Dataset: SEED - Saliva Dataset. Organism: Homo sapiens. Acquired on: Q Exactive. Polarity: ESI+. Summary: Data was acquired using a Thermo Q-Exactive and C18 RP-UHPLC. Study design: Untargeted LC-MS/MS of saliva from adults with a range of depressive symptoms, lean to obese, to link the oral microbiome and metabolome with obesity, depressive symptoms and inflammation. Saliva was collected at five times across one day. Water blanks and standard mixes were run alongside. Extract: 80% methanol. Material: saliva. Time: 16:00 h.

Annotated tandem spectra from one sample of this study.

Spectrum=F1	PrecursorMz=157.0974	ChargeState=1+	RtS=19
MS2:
58.0656(0.066) [C3H8N+]
69.0340(0.015)
70.0655(0.079) [C4H8N+]
71.0497(0.017)
80.0499(0.016)
81.0451(0.040) [C4H5N2+]
82.0529(0.035)
83.0496(0.020)
83.0606(0.040) [C4H7N2+]
84.0810(0.024)
93.0451(0.019)
95.0605(0.301) [C5H7N2+]
96.0633(0.051)
97.0285(0.022)
98.0599(0.030) [C5H8NO+]
109.0762(0.110) [C6H9N2+]
110.0715(0.521)
111.0443(0.026)
111.0554(0.059) [C5H7N2O+]
111.0747(0.063)
111.0917(0.019)
112.0394(0.030) [C5H6NO2+]
112.0759(0.090) [C6H10NO+]
112.0873(0.023)
121.0762(0.166) [C7H9N2+]
125.0709(0.046) [C6H9N2O+]
126.0775(0.023)
138.0552(0.025)
138.0748(0.168)
138.0905(0.029)
139.0502(0.042)
139.0867(0.667) [C7H11N2O+]
140.0343(0.041)
140.0706(0.021)
140.0904(0.027)
157.0972(1.000) [precursor]
$$$$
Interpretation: Ion C7H13N2O2+, likely [M+H]+ of C7H12N2O2; structure open.

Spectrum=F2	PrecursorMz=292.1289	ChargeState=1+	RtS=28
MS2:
70.0656(0.276) [C4H8N+]
83.0606(1.000) [C4H7N2+]
84.0446(0.138) [C4H6NO+]
107.0491(0.022)
110.0713(0.027)
119.0495(0.027)
127.0868(0.036)
129.0658(0.041) [C5H9N2O2+]
129.1027(0.023)
136.0759(0.419) [C8H10NO+]
147.0440(0.022)
155.0817(0.038)
165.0549(0.130) [C9H9O3+]
182.0815(0.183) [C9H12NO3+]
195.0733(0.026)
202.0860(0.037)
246.1241(0.168) [C13H16N3O2+]
247.1075(0.142) [C13H15N2O3+]
292.1292(0.739) [precursor]
$$$$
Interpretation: Ion formula C14H18N3O4+; adduct and structure open. Likely class: Carboxylic acids and derivatives.

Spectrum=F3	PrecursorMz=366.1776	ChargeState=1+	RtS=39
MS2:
70.0655(0.483) [C4H8N+]
72.0812(0.036)
84.0448(0.034)
110.0715(0.666) [C5H8N3+]
116.0706(0.028)
126.0549(0.046) [C6H8NO2+]
126.0912(0.031)
127.0869(0.417) [C6H11N2O+]
138.0562(0.026)
155.0815(0.335) [C7H11N2O2+]
156.0777(0.030)
166.0617(0.122) [C7H8N3O2+]
176.0820(0.354) [C9H10N3O+]
204.0767(0.128) [C10H10N3O2+]
213.1238(0.254) [C10H17N2O3+]
221.1038(1.000) [C10H13N4O2+]
222.1118(0.034)
244.2512(0.028)
249.0983(0.992) [C11H13N4O3+]
250.1011(0.058)
252.1346(0.051) [C12H18N3O3+]
255.1457(0.033)
267.1092(0.037)
366.1784(0.437) [precursor]
$$$$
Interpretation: Ion formula C16H24N5O5+; adduct and structure open. Likely class: Polypeptides.
Ranked candidates: CC(C)C(NC(=O)C(Cc1cnc[nH]1)NC(=O)C(N)CCC(=O)O)C(=O)O as [M+H-H2O]+ 0.14; CC(C)C(NC(=O)C(Cc1cnc[nH]1)NC(=O)C1CCC(=O)N1)C(=O)O as [M+H]+ (in silico) 0.12; none of these 0.74

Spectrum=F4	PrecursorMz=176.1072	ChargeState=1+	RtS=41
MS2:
55.0184(0.042) [C3H3O+]
64.0280(0.042)
70.0655(0.388) [C4H8N+]
87.0446(0.046)
91.0543(0.118) [C7H7+]
105.0702(0.067) [C8H9+]
108.0446(0.052) [C6H6NO+]
117.0707(0.053) [C9H9+]
119.0734(0.467) [C8H9N+•]
121.0648(0.070) [C8H9O+]
125.0027(0.097)
129.0696(0.073) [C10H9+]
130.0652(0.079) [C9H8N+]
143.0728(0.046)
146.9615(0.050)
148.1122(0.087) [C10H14N+]
149.0127(0.053)
149.0596(0.179)
158.0967(0.913) [C11H12N+]
159.0450(0.058)
159.0908(0.070)
176.1069(1.000) [precursor]
$$$$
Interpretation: Ion formula C11H14NO+; adduct and structure open. May be an in-source fragment.

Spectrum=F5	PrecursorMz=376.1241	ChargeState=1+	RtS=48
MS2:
60.0450(0.129) [C2H6NO+]
70.0655(0.741) [C4H8N+]
85.0286(0.219) [C4H5O2+]
98.0603(0.203) [C5H8NO+]
106.0653(0.115) [C7H8N+]
112.0393(0.075) [C5H6NO2+]
116.0707(0.084) [C5H10NO2+]
122.0601(0.148) [C7H8NO+]
126.0551(0.107) [C6H8NO2+]
127.0865(0.139)
128.0341(0.139) [C5H6NO3+]
134.0601(0.159) [C8H8NO+]
136.0393(0.076) [C7H6NO2+]
136.0758(0.167) [C8H10NO+]
138.0552(0.091) [C7H8NO2+]
145.0498(0.081) [C6H9O4+]
150.0552(0.466) [C8H8NO2+]
151.0395(0.131) [C8H7O3+]
160.0394(0.089) [C9H6NO2+]
168.0656(0.164) [C8H10NO3+]
178.0499(0.605) [C9H8NO3+]
179.0344(0.348) [C9H7O4+]
182.0450(0.122) [C8H8NO4+]
192.0660(0.080) [C10H10NO3+]
196.0608(1.000) [C9H10NO4+]
197.0450(0.100) [C9H9O5+]
213.1235(0.231)
214.0707(0.182) [C9H12NO5+]
233.1289(0.097)
238.0715(0.336) [C11H12NO5+]
256.0815(0.262) [C11H14NO6+]
261.1233(0.101)
274.0921(0.095) [C11H16NO7+]
298.0916(0.124) [C13H16NO7+]
316.1028(0.298) [C13H18NO8+]
376.1240(0.302) [precursor]
$$$$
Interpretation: Ion formula C15H22NO10+; adduct and structure open.

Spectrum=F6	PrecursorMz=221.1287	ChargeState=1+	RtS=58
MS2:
56.0500(0.314) [C3H6N+]
58.0656(0.233) [C3H8N+]
73.0398(0.051) [C2H5N2O+]
74.0604(0.208) [C3H8NO+]
84.0447(0.249) [C4H6NO+]
84.9601(0.147)
89.0600(0.054)
91.0544(0.141) [C7H7+]
101.0712(0.631) [C4H9N2O+]
105.0699(0.053) [C8H9+]
107.0488(0.038)
117.0698(0.042) [C9H9+]
119.0729(0.067)
120.0810(1.000) [C8H10N+]
126.0774(0.149)
130.0651(0.046) [C9H8N+]
132.0811(0.064) [C9H10N+]
158.0967(0.510) [C11H12N+]
160.0756(0.056) [C10H10NO+]
160.1129(0.063) [C11H14N+]
173.8801(0.028)
176.1070(0.529) [C11H14NO+]
177.1023(0.119) [C10H13N2O+]
203.0826(0.040)
203.1198(0.031)
204.1194(0.029)
221.1290(0.389) [precursor]
$$$$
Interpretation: Ion formula C12H17N2O2+; adduct and structure open.

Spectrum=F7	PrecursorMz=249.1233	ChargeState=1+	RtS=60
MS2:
56.0501(0.327) [C3H6N+]
58.0657(0.448) [C3H8N+]
59.9587(0.039)
74.0604(0.067) [C3H8NO+]
84.0447(0.770) [C4H6NO+]
84.9599(0.249)
91.0544(0.221) [C7H7+]
101.0708(0.050) [C4H9N2O+]
110.0716(0.069)
120.0810(1.000) [C8H10N+]
146.0598(0.059) [C9H8NO+]
150.9777(0.048)
166.0864(0.643) [C9H12NO2+]
192.9110(0.294)
195.1283(0.054)
203.1179(0.438) [C12H15N2O+]
206.0815(0.078) [C11H12NO3+]
210.9218(0.095)
226.9542(0.061)
231.1115(0.068)
237.0721(0.056)
249.1234(0.508) [precursor]
$$$$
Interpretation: Ion formula C13H17N2O3+; adduct and structure open. Likely class: Carboxylic acids and derivatives.
Ranked candidates: H-Thr-Phe-OH, CC(O)C(N)C(=O)NC(Cc1ccccc1)C(=O)O as [M+H-H2O]+ 0.30; CC=C(N)C(=O)NC(Cc1ccccc1)C(=O)O as [M+H]+ (in silico) 0.05; NC1(C(=O)NC(Cc2ccccc2)C(=O)O)CC1 as [M+H]+ 0.03; none of these 0.62

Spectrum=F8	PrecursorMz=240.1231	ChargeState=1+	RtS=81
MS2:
73.0651(0.041) [C4H9O+]
84.9601(0.052)
89.0599(0.068) [C4H9O2+]
108.0446(0.470) [C6H6NO+]
126.0547(0.378) [C6H8NO2+]
181.0475(0.082)
235.2265(0.049)
240.1232(1.000) [precursor]
$$$$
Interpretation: Ion formula C12H18NO4+; adduct and structure open.

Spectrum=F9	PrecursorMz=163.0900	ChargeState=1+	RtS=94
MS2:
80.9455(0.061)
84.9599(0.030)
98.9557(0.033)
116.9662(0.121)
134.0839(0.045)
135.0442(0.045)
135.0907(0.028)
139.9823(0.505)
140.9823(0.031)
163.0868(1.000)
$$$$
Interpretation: Not annotated.

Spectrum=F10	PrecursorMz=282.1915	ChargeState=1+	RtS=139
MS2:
70.0657(0.056)
72.0815(0.041)
89.0600(1.000) [C4H9O2+]
101.0597(0.209) [C5H9O2+]
110.0716(0.090)
120.0813(0.044)
133.0864(0.407) [C6H13O3+]
177.1124(0.208) [C8H17O4+]
254.9786(0.045)
282.1909(0.198) [precursor]
$$$$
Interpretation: Ion formula C12H28NO6+; adduct and structure open. Likely class: Organooxygen compounds.

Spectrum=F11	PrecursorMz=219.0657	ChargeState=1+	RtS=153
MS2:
52.9420(0.020)
59.0496(0.038)
70.0659(0.022)
84.9599(0.029)
85.0288(0.192) [C4H5O2+]
87.0443(0.029)
95.0500(0.030)
107.0492(0.121) [C7H7O+]
121.0649(0.119) [C8H9O+]
122.0369(0.025)
135.0442(1.000) [C8H7O2+]
149.0603(0.226) [C9H9O2+]
162.9203(0.027)
163.0755(0.164) [C10H11O2+]
177.0554(0.135) [C10H9O3+]
191.0711(0.092) [C11H11O3+]
202.8851(0.027)
219.0654(0.569) [precursor]
$$$$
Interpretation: Ion C12H11O4+, likely [M+H]+ of C12H10O4; structure open.

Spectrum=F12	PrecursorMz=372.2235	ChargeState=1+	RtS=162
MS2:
59.0498(0.250) [C3H7O+]
70.0656(0.211)
86.0966(0.083)
87.0441(0.094) [C4H7O2+]
89.0600(0.544) [C4H9O2+]
103.0752(0.074) [C5H11O2+]
117.0547(1.000) [C5H9O3+]
133.0862(0.263) [C6H13O3+]
161.0808(0.098) [C7H13O4+]
167.0651(0.052)
$$$$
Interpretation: Ion formula C15H34NO9+; adduct and structure open. Likely class: Carboxylic acids and derivatives.

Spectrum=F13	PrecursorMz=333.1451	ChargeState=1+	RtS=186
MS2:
58.0658(0.069) [C3H8N+]
70.0655(0.250) [C4H8N+]
84.0445(0.196) [C4H6NO+]
86.0970(0.049) [C5H12N+]
96.0807(0.182) [C6H10N+]
112.0758(0.363) [C6H10NO+]
114.0917(0.504) [C6H12NO+]
120.0811(0.242) [C8H10N+]
124.0760(0.059) [C7H10NO+]
140.0707(0.495) [C7H10NO2+]
142.0867(0.086) [C7H12NO2+]
146.0966(0.103) [C10H12N+]
158.0966(0.052) [C11H12N+]
166.0871(0.066) [C9H12NO2+]
168.0657(0.077) [C8H10NO3+]
192.1028(0.323) [C11H14NO2+]
277.1160(0.054)
287.1397(0.105) [C16H19N2O3+]
333.1447(1.000) [precursor]
$$$$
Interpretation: Formula only (level 4): C17H20N2O5, [M+H]+.

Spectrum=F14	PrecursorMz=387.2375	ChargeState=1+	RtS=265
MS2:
55.0548(0.459) [C4H7+]
67.0547(0.117) [C5H7+]
69.0703(0.105) [C5H9+]
79.0457(0.057)
79.0546(0.277) [C6H7+]
81.0702(0.096) [C6H9+]
83.0859(0.344) [C6H11+]
94.9554(0.064)
95.9071(0.056)
97.1014(0.924) [C7H13+]
107.0857(0.348) [C8H11+]
125.0963(1.000) [C8H13O+]
143.1063(0.067) [C8H15O2+]
173.8167(0.068)
189.1131(0.513) [C9H17O4+]
250.1849(0.074)
271.2416(0.073)
289.2590(0.063)
387.2372(0.261) [precursor]
$$$$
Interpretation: Ion formula C20H35O7+; adduct and structure open.

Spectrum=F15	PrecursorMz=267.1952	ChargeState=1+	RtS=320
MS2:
57.0705(0.097) [C4H9+]
67.0547(0.217) [C5H7+]
69.0706(0.097) [C5H9+]
71.0496(0.244) [C4H7O+]
71.0859(0.374) [C5H11+]
81.0338(0.492) [C5H5O+]
81.0701(0.234) [C6H9+]
83.0494(0.100) [C5H7O+]
83.0858(0.288) [C6H11+]
85.0650(0.374) [C5H9O+]
93.0701(0.235) [C7H9+]
95.0493(0.214) [C6H7O+]
95.0857(0.282) [C7H11+]
99.0805(0.264) [C6H11O+]
105.0701(0.085) [C8H9+]
107.0494(0.195) [C7H7O+]
109.0287(0.516) [C6H5O2+]
109.1012(0.117) [C8H13+]
111.0443(0.095) [C6H7O2+]
113.0598(0.093) [C6H9O2+]
119.0853(0.207) [C9H11+]
123.0444(0.238) [C7H7O2+]
135.0442(0.087) [C8H7O2+]
137.0603(0.203) [C8H9O2+]
137.0961(0.270) [C9H13O+]
147.0446(0.250)
151.1122(0.876) [C10H15O+]
161.0599(0.120)
165.0549(0.104)
189.0549(0.101)
193.0500(0.123)
207.0651(0.091)
217.0497(0.104)
235.0596(0.118)
249.1849(0.335) [C16H25O2+]
267.1966(1.000) [precursor]
$$$$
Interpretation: Ion formula C16H27O3+; adduct and structure open.

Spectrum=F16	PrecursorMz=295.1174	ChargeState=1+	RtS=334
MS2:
55.0548(0.022)
57.0704(0.033)
67.0548(0.045) [C5H7+]
69.0340(0.029)
69.0703(0.036)
79.0545(0.039)
81.0337(0.039)
81.0702(0.054) [C6H9+]
83.0859(0.024)
85.0287(0.025)
85.1015(0.064) [C6H13+]
91.0546(0.023)
93.0700(0.036)
95.0493(0.036)
95.0857(0.042) [C7H11+]
97.0286(0.114) [C5H5O2+]
97.1013(0.024)
99.0441(0.028)
105.0701(0.028)
107.0858(0.061) [C8H11+]
109.1013(0.033)
113.0962(0.057) [C7H13O+]
127.0393(0.046) [C6H7O3+]
133.0650(1.000) [C9H9O+]
133.1011(0.023)
134.0684(0.044)
151.0757(0.048) [C9H11O2+]
151.1122(0.035)
165.1277(0.115) [C11H17O+]
277.2163(0.189)
295.1190(0.024) [precursor]
$$$$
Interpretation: Ion formula C15H19O6+; adduct and structure open.

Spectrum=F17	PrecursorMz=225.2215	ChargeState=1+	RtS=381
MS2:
55.0548(0.103) [C4H7+]
57.0341(0.320) [C3H5O+]
57.0705(0.611) [C4H9+]
67.0547(0.233) [C5H7+]
69.0702(0.325) [C5H9+]
71.0495(1.000) [C4H7O+]
79.9064(0.062)
81.0703(0.461) [C6H9+]
83.0858(0.285) [C6H11+]
85.0651(0.502) [C5H9O+]
89.9315(0.063)
91.0545(0.080)
95.0855(0.616) [C7H11+]
97.1015(0.140) [C7H13+]
99.0440(0.070)
99.0807(0.143) [C6H11O+]
100.1119(0.062)
109.0289(0.086)
109.1015(0.444) [C8H13+]
111.1170(0.062) [C8H15+]
113.0962(0.057) [C7H13O+]
123.1169(0.248) [C9H15+]
137.1321(0.077) [C10H17+]
151.1492(0.078) [C11H19+]
162.0078(0.086)
207.2112(0.075) [C15H27+]
225.2209(0.246) [precursor]
$$$$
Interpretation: Ion formula C15H29O+; adduct and structure open.

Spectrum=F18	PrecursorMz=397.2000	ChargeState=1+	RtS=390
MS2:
79.9253(0.027)
85.0280(0.028)
110.1458(0.032)
111.0441(0.029)
119.0858(1.000) [C9H11+]
125.0232(0.027)
155.0707(0.119) [C8H11O3+]
191.8380(0.034)
334.7598(0.033)
379.3169(0.045)
$$$$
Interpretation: Ion formula C24H29O5+; adduct and structure open.
Ranked candidates for C24H30O6 [M+H-H2O]+: Dimethyldibenzylidene sorbitol, Cc1ccc(C2OC3COC(c4ccc(C)c(C)c4)OC3C(C(O)CO)O2)cc1C 0.21; Cc1ccc(C)c(C2OC3COC(c4cc(C)ccc4C)OC3C(C(O)CO)O2)c1 0.07; none of these 0.72
